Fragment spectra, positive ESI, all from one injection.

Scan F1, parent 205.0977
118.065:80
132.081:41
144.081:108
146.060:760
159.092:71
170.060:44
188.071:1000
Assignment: C11H12N2O2, seen as [M+H]+. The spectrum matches Tryptophan, c1cccc2[nH]cc(CC(N)C(=O)O)c12 (MSI level 2). Alternative with the same formula: O=C(O)CNCc1c[nH]c2ccccc12. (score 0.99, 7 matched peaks). Eluted at 1.8 min.
Peak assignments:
  188.071 C11H10NO2+ loss of NH3
  170.060 C11H8NO+ loss of H2O + NH3
  159.092 C10H11N2+ loss of CH2O2
  146.060 C9H8NO+ loss of C2H5NO
  144.081 C10H10N+ loss of CH3NO2
  132.081 C9H10N+ loss of C2H3NO2
  118.065 C8H8N+ loss of C3H5NO2

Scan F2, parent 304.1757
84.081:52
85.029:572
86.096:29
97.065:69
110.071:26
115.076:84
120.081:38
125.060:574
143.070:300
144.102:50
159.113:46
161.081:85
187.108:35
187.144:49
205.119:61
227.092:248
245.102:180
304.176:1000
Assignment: CAR 7:1;O2, C14H25NO6, [M+H]+; acylcarnitine by its class-specific fragments. Eluted at 2.0 min.
Peak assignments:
  304.176 precursor
  245.102 C11H17O6+ loss of C3H9N
  227.092 C11H15O5+ loss of C3H11NO
  161.081 C7H13O4+
  144.102 C7H14NO2+
  143.070 C7H11O3+
  125.060 C7H9O2+
  120.081 C8H10N+
  115.076 C6H11O2+
  97.065 C6H9O+
  86.096 C5H12N+
  85.029 C4H5O2+
  84.081 C5H10N+

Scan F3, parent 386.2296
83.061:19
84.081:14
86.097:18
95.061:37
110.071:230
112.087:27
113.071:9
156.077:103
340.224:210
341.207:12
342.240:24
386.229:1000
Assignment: Level 3: related to the [M+H]+ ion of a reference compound, CCCCCC(C)NC(Cc1cnc[nH]1)C(=O)O, with +C5H8O4 (+132.0423 Da). 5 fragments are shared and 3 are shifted. Likely C18H31N3O6, observed as [M+H]+. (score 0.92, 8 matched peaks). Eluted at 2.0 min.
Peak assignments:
  386.229 precursor
  342.240 C17H32N3O4+ loss of CO2
  340.224 C17H30N3O4+ loss of CH2O2
  156.077 C6H10N3O2+
  112.087 C5H10N3+
  110.071 C5H8N3+
  95.061 C5H7N2+
  83.061 C4H7N2+

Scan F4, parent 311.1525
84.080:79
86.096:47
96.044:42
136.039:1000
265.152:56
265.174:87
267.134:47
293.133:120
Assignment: Not annotated. Eluted at 2.1 min.

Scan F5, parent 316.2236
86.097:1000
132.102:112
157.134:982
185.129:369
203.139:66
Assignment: C15H30N3O4+; most likely C15H29N3O4 as [M+H]+. No structure assigned. Eluted at 2.2 min.
Possible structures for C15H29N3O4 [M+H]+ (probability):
  8% Ala-Ile-Ile, CCC(C)C(NC(=O)C(NC(=O)C(C)N)C(C)CC)C(=O)O
  6% Ala-Ile-Leu, CCC(C)C(NC(=O)C(C)N)C(=O)NC(CC(C)C)C(=O)O
  5% Ala-Leu-Ile, CCC(C)C(NC(=O)C(CC(C)C)NC(=O)C(C)N)C(=O)O
  3% Ala-Leu-Leu, CC(C)CC(NC(=O)C(CC(C)C)NC(=O)C(C)N)C(=O)O
  78% not listed
Peak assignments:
  203.139 C9H19N2O3+
  185.129 C9H17N2O2+
  157.134 C8H17N2O+
  132.102 C6H14NO2+
  86.097 C5H12N+

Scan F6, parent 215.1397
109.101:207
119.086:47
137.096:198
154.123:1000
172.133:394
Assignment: Composition C10H19N2O3+; not identified further. Eluted at 2.2 min.
Peak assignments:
  172.133 C9H18NO2+ loss of HNCO
  154.123 C9H16NO+ loss of CH3NO2
  137.096 C9H13O+ loss of CH6N2O2
  119.086 C9H11+ loss of CH8N2O3
  109.101 C8H13+

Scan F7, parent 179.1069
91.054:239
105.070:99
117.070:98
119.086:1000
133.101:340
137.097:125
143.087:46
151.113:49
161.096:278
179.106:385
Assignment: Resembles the [M+H-H2O]+ spectrum of 3-hydroxy-4,6-nonadienoic acid (CCC=CC=CC(O)CC(=O)O, m/z 153.0910); the precursor differs by +C2H2. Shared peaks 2, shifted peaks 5. That gives C11H15O2+. Likely change: C2H2 more (two carbons and a double bond). The formula is firmer than the structure. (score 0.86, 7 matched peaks). Eluted at 2.3 min.
Peak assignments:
  179.106 precursor
  161.096 C11H13O+ loss of H2O
  143.087 C11H11+ loss of 2 H2O
  137.097 C9H13O+ loss of C2H2O
  133.101 C10H13+ loss of CH2O2
  119.086 C9H11+ loss of C2H4O2
  117.070 C9H9+ loss of C2H6O2
  105.070 C8H9+ loss of C3H6O2
  91.054 C7H7+ loss of C4H8O2

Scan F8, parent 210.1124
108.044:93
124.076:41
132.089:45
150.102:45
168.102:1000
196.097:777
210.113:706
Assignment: C11H16NO3+; most likely C11H15NO3 as [M+H]+. No structure assigned. Likely class: Pyridines and derivatives. Eluted at 2.4 min.
Peak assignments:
  210.113 precursor
  196.097 C10H14NO3+ loss of CH2
  168.102 C9H14NO2+ loss of C2H2O
  124.076 C7H10NO+ loss of C4H6O2
  108.044 C6H6NO+

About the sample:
Organism: Mus musculus
MS platform: Q Exactive
Preparation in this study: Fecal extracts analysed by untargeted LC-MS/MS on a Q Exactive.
Treatment: BSH inactive (BSH-)
Medium: normal chow diet
Material: feces
Project: BSH diet mouse fecal QE
MassIVE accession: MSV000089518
